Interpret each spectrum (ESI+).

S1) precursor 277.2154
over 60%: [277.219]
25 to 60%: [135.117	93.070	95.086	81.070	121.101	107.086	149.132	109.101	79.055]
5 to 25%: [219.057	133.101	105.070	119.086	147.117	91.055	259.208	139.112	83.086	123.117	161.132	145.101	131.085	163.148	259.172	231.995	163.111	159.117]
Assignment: Unassigned. It comes off at 4.1 min.

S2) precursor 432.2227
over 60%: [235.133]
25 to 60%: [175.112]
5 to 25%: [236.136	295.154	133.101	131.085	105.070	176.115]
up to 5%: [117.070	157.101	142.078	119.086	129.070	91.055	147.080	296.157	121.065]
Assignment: C20H34NO9+; most likely C20H30O9 as [M+NH4]+. No structure assigned. Likely class: Carboxylic acids and derivatives. It comes off at 3.9 min.
Peaks:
  m/z 105.070 C8H9+
  m/z 117.070 C9H9+
  m/z 131.085 C10H11+
  m/z 157.101 C12H13+
  m/z 175.112 C12H15O+
  m/z 235.133 C14H19O3+
  m/z 295.154 C16H23O5+

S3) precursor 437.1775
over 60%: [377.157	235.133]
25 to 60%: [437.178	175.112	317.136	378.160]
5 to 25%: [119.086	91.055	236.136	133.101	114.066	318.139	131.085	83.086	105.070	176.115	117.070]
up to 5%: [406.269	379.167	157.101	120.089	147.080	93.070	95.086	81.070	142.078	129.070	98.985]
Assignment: C20H30NaO9+; most likely C20H30O9 as [M+Na]+. No structure assigned. Likely class: Carboxylic acids and derivatives. It comes off at 3.9 min.
Peaks:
  m/z 83.086 C6H11+
  m/z 91.055 C7H7+
  m/z 105.070 C8H9+
  m/z 117.070 C9H9+
  m/z 119.086 C9H11+
  m/z 131.085 C10H11+
  m/z 157.101 C12H13+
  m/z 175.112 C12H15O+
  m/z 235.133 C14H19O3+
  m/z 317.136 C16H22NaO5+
  m/z 377.157 C18H26NaO7+ loss of C2H4O2
  m/z 437.178 C20H30NaO9+ (precursor)
Candidates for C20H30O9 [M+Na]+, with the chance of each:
  11% C=C(CCOC(C)=O)CC1CC(OC(C)=O)C(OC(C)=O)C(CCOC(C)=O)O1
  9% CC(=O)OC(C)CC(CC(CC1CC2CC(CC(=O)O2)O1)OC(C)=O)OC(C)=O (in silico)
  5% CC(=O)OC(C)CC(CC(CC1CC(OC(C)=O)C=CO1)OC(C)=O)OC(C)=O (in silico)
  4% C=CC(CC(COC(C)=O)OC(C)=O)OC(C=C)CC(COC(C)=O)OC(C)=O
  71% other

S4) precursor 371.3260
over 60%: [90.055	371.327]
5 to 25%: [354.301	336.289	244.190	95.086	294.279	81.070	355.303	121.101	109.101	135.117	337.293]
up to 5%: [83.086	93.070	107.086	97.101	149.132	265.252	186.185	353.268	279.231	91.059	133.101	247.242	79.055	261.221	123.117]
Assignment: Composition C21H43N2O3+; not identified further. Likely class: Carboxylic acids and derivatives. It comes off at 4.2 min.
Peaks:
  m/z 81.070 C6H9+
  m/z 83.086 C6H11+
  m/z 90.055 C3H8NO2+
  m/z 93.070 C7H9+
  m/z 95.086 C7H11+
  m/z 109.101 C8H13+
  m/z 121.101 C9H13+
  m/z 135.117 C10H15+
  m/z 244.190 C13H26NO3+
  m/z 294.279 C19H36NO+ loss of C2H7NO2
  m/z 336.289 C21H38NO2+ loss of H2O + NH3
  m/z 354.301 C21H40NO3+ loss of NH3
  m/z 371.327 C21H43N2O3+ (precursor)

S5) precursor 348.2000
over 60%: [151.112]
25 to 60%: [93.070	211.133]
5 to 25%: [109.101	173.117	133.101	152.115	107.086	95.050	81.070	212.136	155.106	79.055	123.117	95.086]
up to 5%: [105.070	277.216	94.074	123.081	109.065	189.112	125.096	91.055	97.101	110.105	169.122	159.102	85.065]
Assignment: C16H30NO7+; most likely C16H26O7 as [M+NH4]+. No structure assigned. It comes off at 3.9 min.
Peaks:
  m/z 79.055 C6H7+
  m/z 81.070 C6H9+
  m/z 93.070 C7H9+
  m/z 95.050 C6H7O+
  m/z 95.086 C7H11+
  m/z 105.070 C8H9+
  m/z 107.086 C8H11+
  m/z 109.101 C8H13+
  m/z 123.117 C9H15+
  m/z 151.112 C10H15O+
  m/z 155.106 C9H15O2+
  m/z 173.117 C9H17O3+
  m/z 211.133 C12H19O3+

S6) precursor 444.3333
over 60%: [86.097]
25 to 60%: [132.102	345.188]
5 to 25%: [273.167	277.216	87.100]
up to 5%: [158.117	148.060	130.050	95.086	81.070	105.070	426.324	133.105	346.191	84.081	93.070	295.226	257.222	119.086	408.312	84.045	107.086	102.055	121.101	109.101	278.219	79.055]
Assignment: C24H46NO6+; most likely C24H45NO6 as [M+H]+. No structure assigned. Likely class: Carboxylic acids and derivatives. It comes off at 4.0 min.
Peaks:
  m/z 86.097 C5H12N+
  m/z 130.050 C5H8NO3+
  m/z 132.102 C6H14NO2+
  m/z 148.060 C5H10NO4+
  m/z 158.117 C8H16NO2+

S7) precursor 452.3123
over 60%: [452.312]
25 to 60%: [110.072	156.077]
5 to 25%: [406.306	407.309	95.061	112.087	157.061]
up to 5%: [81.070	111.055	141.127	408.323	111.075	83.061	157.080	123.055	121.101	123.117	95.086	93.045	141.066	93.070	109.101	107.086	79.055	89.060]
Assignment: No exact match. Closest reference: FA 18:2 amide of histidine ([M+H]+ 418.3064), shifted by +34.0055 (+H2O2). So [M+H]+ of C24H41N3O5. The link is tentative. It comes off at 4.0 min.
Peaks:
  m/z 81.070 C6H9+
  m/z 83.061 C4H7N2+
  m/z 93.045 C5H5N2+
  m/z 95.061 C5H7N2+
  m/z 95.086 C7H11+
  m/z 110.072 C5H8N3+
  m/z 112.087 C5H10N3+
  m/z 156.077 C6H10N3O2+
  m/z 406.306 C23H40N3O3+ loss of CH2O2
  m/z 452.312 C24H42N3O5+ (precursor)

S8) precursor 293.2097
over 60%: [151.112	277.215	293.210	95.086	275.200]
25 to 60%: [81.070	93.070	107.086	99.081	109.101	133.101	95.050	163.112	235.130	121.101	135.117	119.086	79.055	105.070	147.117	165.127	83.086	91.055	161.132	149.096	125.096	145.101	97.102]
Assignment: Composition C18H29O3+; not identified further. Likely class: Fatty Acyls. It comes off at 4.2 min.
Peaks:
  m/z 79.055 C6H7+
  m/z 81.070 C6H9+
  m/z 83.086 C6H11+
  m/z 91.055 C7H7+
  m/z 93.070 C7H9+
  m/z 95.050 C6H7O+
  m/z 95.086 C7H11+
  m/z 97.102 C7H13+
  m/z 99.081 C6H11O+
  m/z 105.070 C8H9+
  m/z 107.086 C8H11+
  m/z 109.101 C8H13+
  m/z 119.086 C9H11+
  m/z 121.101 C9H13+
  m/z 125.096 C8H13O+
  m/z 135.117 C10H15+
  m/z 145.101 C11H13+
  m/z 147.117 C11H15+
  m/z 149.096 C10H13O+
  m/z 151.112 C10H15O+
  m/z 161.132 C12H17+
  m/z 163.112 C11H15O+
  m/z 165.127 C11H17O+
  m/z 275.200 C18H27O2+ loss of H2O
  m/z 293.210 C18H29O3+ (precursor)

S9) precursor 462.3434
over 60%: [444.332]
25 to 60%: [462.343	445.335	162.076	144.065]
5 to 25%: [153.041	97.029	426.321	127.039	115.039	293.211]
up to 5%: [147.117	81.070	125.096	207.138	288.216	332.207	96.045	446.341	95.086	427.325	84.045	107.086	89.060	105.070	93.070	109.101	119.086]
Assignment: C24H48NO7+; most likely C24H47NO7 as [M+H]+. No structure assigned. It comes off at 4.2 min.
Peaks:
  m/z 81.070 C6H9+
  m/z 96.045 C5H6NO+
  m/z 97.029 C5H5O2+
  m/z 115.039 C5H7O3+
  m/z 125.096 C8H13O+
  m/z 127.039 C6H7O3+
  m/z 144.065 C6H10NO3+
  m/z 147.117 C11H15+
  m/z 153.041 C4H9O6+
  m/z 162.076 C6H12NO4+
  m/z 207.138 C13H19O2+
  m/z 288.216 C15H30NO4+
  m/z 332.207 C16H30NO6+
  m/z 426.321 C24H44NO5+ loss of 2 H2O
  m/z 444.332 C24H46NO6+ loss of H2O
  m/z 462.343 C24H48NO7+ (precursor)

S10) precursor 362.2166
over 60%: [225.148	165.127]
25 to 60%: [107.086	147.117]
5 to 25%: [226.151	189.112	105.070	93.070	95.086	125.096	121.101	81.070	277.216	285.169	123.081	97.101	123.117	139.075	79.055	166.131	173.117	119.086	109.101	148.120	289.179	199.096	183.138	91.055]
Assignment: C17H32NO7+; most likely C17H28O7 as [M+NH4]+. No structure assigned. It comes off at 4.1 min.
Peaks:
  m/z 79.055 C6H7+
  m/z 81.070 C6H9+
  m/z 91.055 C7H7+
  m/z 93.070 C7H9+
  m/z 95.086 C7H11+
  m/z 97.101 C7H13+
  m/z 105.070 C8H9+
  m/z 107.086 C8H11+
  m/z 109.101 C8H13+
  m/z 119.086 C9H11+
  m/z 121.101 C9H13+
  m/z 123.081 C8H11O+
  m/z 123.117 C9H15+
  m/z 125.096 C8H13O+
  m/z 139.075 C8H11O2+
  m/z 147.117 C11H15+
  m/z 165.127 C11H17O+
  m/z 173.117 C9H17O3+
  m/z 183.138 C11H19O2+
  m/z 189.112 C9H17O4+
  m/z 199.096 C10H15O4+
  m/z 225.148 C13H21O3+
  m/z 285.169 C15H25O5+ loss of C2H7NO2

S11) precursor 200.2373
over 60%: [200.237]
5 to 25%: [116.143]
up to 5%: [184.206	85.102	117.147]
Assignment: Composition C13H30N+; not identified further. It comes off at 3.9 min.
Peaks:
  m/z 85.102 C6H13+
  m/z 116.143 C7H18N+ loss of C6H12
  m/z 184.206 C12H26N+ loss of CH4
  m/z 200.237 C13H30N+ (precursor)

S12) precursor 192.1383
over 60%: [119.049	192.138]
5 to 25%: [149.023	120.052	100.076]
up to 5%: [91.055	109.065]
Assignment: Composition C12H18NO+; not identified further. It comes off at 3.8 min.
Peaks:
  m/z 100.076 C5H10NO+ loss of C7H8
  m/z 119.049 C8H7O+ loss of C4H11N
  m/z 192.138 C12H18NO+ (precursor)

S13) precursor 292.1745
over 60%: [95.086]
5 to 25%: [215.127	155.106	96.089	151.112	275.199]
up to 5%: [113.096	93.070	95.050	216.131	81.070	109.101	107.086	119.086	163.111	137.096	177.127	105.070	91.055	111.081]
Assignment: C13H26NO6+; most likely C13H22O6 as [M+NH4]+. No structure assigned. Likely class: Carboxylic acids and derivatives. It comes off at 4.0 min.
Peaks:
  m/z 93.070 C7H9+
  m/z 95.086 C7H11+
  m/z 113.096 C7H13O+
  m/z 151.112 C10H15O+
  m/z 155.106 C9H15O2+
  m/z 215.127 C11H19O4+ loss of C2H7NO2

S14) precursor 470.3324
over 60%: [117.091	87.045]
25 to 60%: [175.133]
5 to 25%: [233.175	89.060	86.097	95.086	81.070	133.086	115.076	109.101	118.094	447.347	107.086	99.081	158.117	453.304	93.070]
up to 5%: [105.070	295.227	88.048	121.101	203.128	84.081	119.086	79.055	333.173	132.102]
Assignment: C22H48NO9+; most likely C22H44O9 as [M+NH4]+. No structure assigned. Likely class: Organooxygen compounds. It comes off at 4.2 min.
Peaks:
  m/z 79.055 C6H7+
  m/z 81.070 C6H9+
  m/z 87.045 C4H7O2+
  m/z 89.060 C4H9O2+
  m/z 93.070 C7H9+
  m/z 95.086 C7H11+
  m/z 99.081 C6H11O+
  m/z 105.070 C8H9+
  m/z 107.086 C8H11+
  m/z 109.101 C8H13+
  m/z 115.076 C6H11O2+
  m/z 117.091 C6H13O2+
  m/z 119.086 C9H11+
  m/z 121.101 C9H13+
  m/z 158.117 C8H16NO2+
  m/z 175.133 C9H19O3+
  m/z 203.128 C10H19O4+
  m/z 233.175 C12H25O4+
  m/z 453.304 C22H45O9+ loss of NH3

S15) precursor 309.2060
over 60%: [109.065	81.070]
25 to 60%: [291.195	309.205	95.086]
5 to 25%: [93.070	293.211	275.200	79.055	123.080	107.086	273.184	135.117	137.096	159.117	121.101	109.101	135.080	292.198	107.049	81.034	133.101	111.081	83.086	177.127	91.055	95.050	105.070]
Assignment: Composition C18H29O4+; not identified further. It comes off at 3.9 min.
Peaks:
  m/z 79.055 C6H7+
  m/z 81.034 C5H5O+
  m/z 81.070 C6H9+
  m/z 83.086 C6H11+
  m/z 91.055 C7H7+
  m/z 93.070 C7H9+
  m/z 95.050 C6H7O+
  m/z 95.086 C7H11+
  m/z 105.070 C8H9+
  m/z 107.049 C7H7O+
  m/z 107.086 C8H11+
  m/z 109.065 C7H9O+
  m/z 109.101 C8H13+
  m/z 111.081 C7H11O+
  m/z 121.101 C9H13+
  m/z 123.080 C8H11O+
  m/z 135.080 C9H11O+
  m/z 135.117 C10H15+
  m/z 137.096 C9H13O+
  m/z 159.117 C12H15+
  m/z 177.127 C12H17O+
  m/z 273.184 C18H25O2+ loss of 2 H2O
  m/z 291.195 C18H27O3+ loss of H2O
  m/z 309.205 C18H29O4+ (precursor)

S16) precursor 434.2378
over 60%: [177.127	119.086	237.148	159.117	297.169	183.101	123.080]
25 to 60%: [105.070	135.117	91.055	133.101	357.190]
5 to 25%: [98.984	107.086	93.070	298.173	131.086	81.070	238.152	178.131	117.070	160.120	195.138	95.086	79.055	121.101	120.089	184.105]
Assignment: C20H36NO9+; most likely C20H32O9 as [M+NH4]+. No structure assigned. It comes off at 4.0 min.
Peaks:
  m/z 79.055 C6H7+
  m/z 81.070 C6H9+
  m/z 91.055 C7H7+
  m/z 93.070 C7H9+
  m/z 95.086 C7H11+
  m/z 105.070 C8H9+
  m/z 107.086 C8H11+
  m/z 117.070 C9H9+
  m/z 119.086 C9H11+
  m/z 121.101 C9H13+
  m/z 123.080 C8H11O+
  m/z 131.086 C10H11+
  m/z 135.117 C10H15+
  m/z 159.117 C12H15+
  m/z 177.127 C12H17O+
  m/z 183.101 C10H15O3+
  m/z 195.138 C12H19O2+
  m/z 237.148 C14H21O3+
  m/z 297.169 C16H25O5+
  m/z 357.190 C18H29O7+ loss of C2H7NO2

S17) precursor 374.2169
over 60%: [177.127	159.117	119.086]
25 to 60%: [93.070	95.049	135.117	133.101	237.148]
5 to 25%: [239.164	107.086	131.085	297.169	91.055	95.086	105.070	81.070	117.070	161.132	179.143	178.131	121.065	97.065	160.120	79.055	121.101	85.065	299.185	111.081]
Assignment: C18H32NO7+; most likely C18H28O7 as [M+NH4]+. No structure assigned. It comes off at 4.2 min.
Peaks:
  m/z 79.055 C6H7+
  m/z 81.070 C6H9+
  m/z 85.065 C5H9O+
  m/z 91.055 C7H7+
  m/z 93.070 C7H9+
  m/z 95.049 C6H7O+
  m/z 95.086 C7H11+
  m/z 97.065 C6H9O+
  m/z 105.070 C8H9+
  m/z 107.086 C8H11+
  m/z 111.081 C7H11O+
  m/z 117.070 C9H9+
  m/z 119.086 C9H11+
  m/z 121.065 C8H9O+
  m/z 121.101 C9H13+
  m/z 131.085 C10H11+
  m/z 135.117 C10H15+
  m/z 159.117 C12H15+
  m/z 161.132 C12H17+
  m/z 177.127 C12H17O+
  m/z 179.143 C12H19O+
  m/z 237.148 C14H21O3+
  m/z 239.164 C14H23O3+
  m/z 297.169 C16H25O5+ loss of C2H7NO2
  m/z 299.185 C16H27O5+ loss of C2H5NO2

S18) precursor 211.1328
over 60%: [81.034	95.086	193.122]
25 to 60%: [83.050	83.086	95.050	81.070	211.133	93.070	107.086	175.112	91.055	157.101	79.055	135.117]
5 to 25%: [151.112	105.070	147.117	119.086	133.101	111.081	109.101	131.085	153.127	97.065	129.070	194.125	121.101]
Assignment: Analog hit: Brassylic acid | O=C(O)CCCCCCCCCCCC(=O)O | [M+H-H2O]+ | delta -16.0313 | -CH4. That gives C12H19O3+. The link is tentative. It comes off at 4.0 min.
Peaks:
  m/z 79.055 C6H7+
  m/z 81.034 C5H5O+
  m/z 81.070 C6H9+
  m/z 83.050 C5H7O+
  m/z 83.086 C6H11+
  m/z 91.055 C7H7+
  m/z 93.070 C7H9+
  m/z 95.050 C6H7O+
  m/z 95.086 C7H11+
  m/z 97.065 C6H9O+
  m/z 105.070 C8H9+
  m/z 107.086 C8H11+
  m/z 109.101 C8H13+
  m/z 111.081 C7H11O+
  m/z 119.086 C9H11+ loss of C3H8O3
  m/z 121.101 C9H13+ loss of C3H6O3
  m/z 129.070 C10H9+ loss of C2H10O3
  m/z 131.085 C10H11+ loss of C2H8O3
  m/z 135.117 C10H15+ loss of C2H4O3
  m/z 147.117 C11H15+ loss of CH2O2 + H2O
  m/z 157.101 C12H13+ loss of 3 H2O
  m/z 175.112 C12H15O+ loss of 2 H2O
  m/z 193.122 C12H17O2+ loss of H2O
  m/z 211.133 C12H19O3+ (precursor)

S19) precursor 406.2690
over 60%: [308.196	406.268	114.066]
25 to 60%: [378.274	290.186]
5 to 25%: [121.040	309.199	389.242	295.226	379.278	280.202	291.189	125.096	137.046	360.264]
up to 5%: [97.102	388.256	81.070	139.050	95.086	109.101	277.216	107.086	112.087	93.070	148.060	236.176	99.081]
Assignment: Best ion formula, uncertain: C22H36N3O4+. It comes off at 4.2 min.
Peaks:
  m/z 81.070 C6H9+
  m/z 97.102 C7H13+
  m/z 114.066 C4H8N3O+
  m/z 121.040 C6H5N2O+
  m/z 125.096 C8H13O+
  m/z 280.202 C15H26N3O2+
  m/z 290.186 C16H24N3O2+
  m/z 295.226 C18H31O3+
  m/z 308.196 C16H26N3O3+ loss of C6H10O
  m/z 360.264 C21H34N3O2+ loss of CH2O2
  m/z 378.274 C21H36N3O3+ loss of CO
  m/z 389.242 C22H33N2O4+ loss of NH3
  m/z 406.268 C22H36N3O4+ (precursor)

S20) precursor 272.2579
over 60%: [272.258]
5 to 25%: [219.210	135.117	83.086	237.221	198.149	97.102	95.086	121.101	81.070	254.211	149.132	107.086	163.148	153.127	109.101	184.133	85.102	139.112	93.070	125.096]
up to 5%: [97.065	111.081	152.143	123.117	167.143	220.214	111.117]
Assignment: Composition C16H34NO2+; not identified further. Likely class: Fatty Acyls. It comes off at 4.0 min.
Peaks:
  m/z 81.070 C6H9+
  m/z 83.086 C6H11+
  m/z 85.102 C6H13+
  m/z 93.070 C7H9+
  m/z 95.086 C7H11+
  m/z 97.065 C6H9O+
  m/z 97.102 C7H13+
  m/z 107.086 C8H11+
  m/z 109.101 C8H13+
  m/z 111.081 C7H11O+
  m/z 111.117 C8H15+
  m/z 121.101 C9H13+
  m/z 123.117 C9H15+
  m/z 125.096 C8H13O+
  m/z 135.117 C10H15+
  m/z 139.112 C9H15O+
  m/z 149.132 C11H17+
  m/z 219.210 C16H27+ loss of 2 H2O + NH3
  m/z 237.221 C16H29O+ loss of H2O + NH3
  m/z 272.258 C16H34NO2+ (precursor)

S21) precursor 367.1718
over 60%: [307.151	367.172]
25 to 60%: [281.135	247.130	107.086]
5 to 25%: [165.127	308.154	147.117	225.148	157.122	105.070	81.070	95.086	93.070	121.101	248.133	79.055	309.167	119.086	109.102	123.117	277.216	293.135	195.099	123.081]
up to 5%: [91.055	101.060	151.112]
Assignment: C17H28NaO7+; most likely C17H28O7 as [M+Na]+. No structure assigned. Likely class: Carboxylic acids and derivatives. It comes off at 4.1 min.
Peaks:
  m/z 79.055 C6H7+
  m/z 81.070 C6H9+
  m/z 91.055 C7H7+
  m/z 93.070 C7H9+
  m/z 95.086 C7H11+
  m/z 101.060 C5H9O2+
  m/z 105.070 C8H9+
  m/z 107.086 C8H11+
  m/z 109.102 C8H13+
  m/z 119.086 C9H11+
  m/z 121.101 C9H13+
  m/z 123.081 C8H11O+
  m/z 123.117 C9H15+
  m/z 147.117 C11H15+
  m/z 151.112 C10H15O+
  m/z 157.122 C9H17O2+
  m/z 165.127 C11H17O+
  m/z 195.099 C9H16NaO3+
  m/z 225.148 C13H21O3+
  m/z 247.130 C13H20NaO3+
  m/z 281.135 C13H22NaO5+ loss of C4H6O2
  m/z 293.135 C14H22NaO5+ loss of C3H6O2
  m/z 307.151 C15H24NaO5+ loss of C2H4O2
  m/z 309.167 C15H26NaO5+ loss of C2H2O2
  m/z 367.172 C17H28NaO7+ (precursor)

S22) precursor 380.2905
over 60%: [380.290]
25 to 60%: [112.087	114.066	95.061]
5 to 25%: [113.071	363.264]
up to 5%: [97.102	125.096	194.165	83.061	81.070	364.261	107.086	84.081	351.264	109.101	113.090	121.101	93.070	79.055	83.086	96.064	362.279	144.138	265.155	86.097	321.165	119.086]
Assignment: C21H38N3O3+; most likely C21H37N3O3 as [M+H]+. No structure assigned. It comes off at 4.0 min.
Peaks:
  m/z 79.055 C6H7+
  m/z 81.070 C6H9+
  m/z 83.061 C4H7N2+
  m/z 83.086 C6H11+
  m/z 84.081 C5H10N+
  m/z 93.070 C7H9+
  m/z 95.061 C5H7N2+
  m/z 97.102 C7H13+
  m/z 107.086 C8H11+
  m/z 109.101 C8H13+
  m/z 112.087 C5H10N3+
  m/z 113.071 C5H9N2O+
  m/z 114.066 C4H8N3O+
  m/z 121.101 C9H13+
  m/z 125.096 C8H13O+
  m/z 144.138 C8H18NO+
  m/z 194.165 C11H20N3+
  m/z 351.264 C20H35N2O3+ loss of CH3N
  m/z 363.264 C21H35N2O3+ loss of NH3
  m/z 364.261 C20H34N3O3+ loss of CH4
  m/z 380.290 C21H38N3O3+ (precursor)
Candidates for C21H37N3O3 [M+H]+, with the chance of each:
  12% His-C15:0, CCCCCCCCCCCCCCC(=O)NC(Cc1ncc[nH]1)C(=O)O
  6% 3-(1H-imidazol-5-yl)-2-(pentadecanoylamino)propanoic acid, CCCCCCCCCCCCCCC(=O)NC(Cc1cnc[nH]1)C(=O)O (in silico)
  82% other

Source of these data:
Source: Homo sapiens
Instrument: Q Exactive
Preparation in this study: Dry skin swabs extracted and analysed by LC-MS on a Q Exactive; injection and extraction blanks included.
Clinical group: post rupture
Material: skin swab, left hip (dry swab)
Time: 12 days since placement
Title: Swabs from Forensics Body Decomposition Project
Keywords: Corpse, Swab, Decomposition
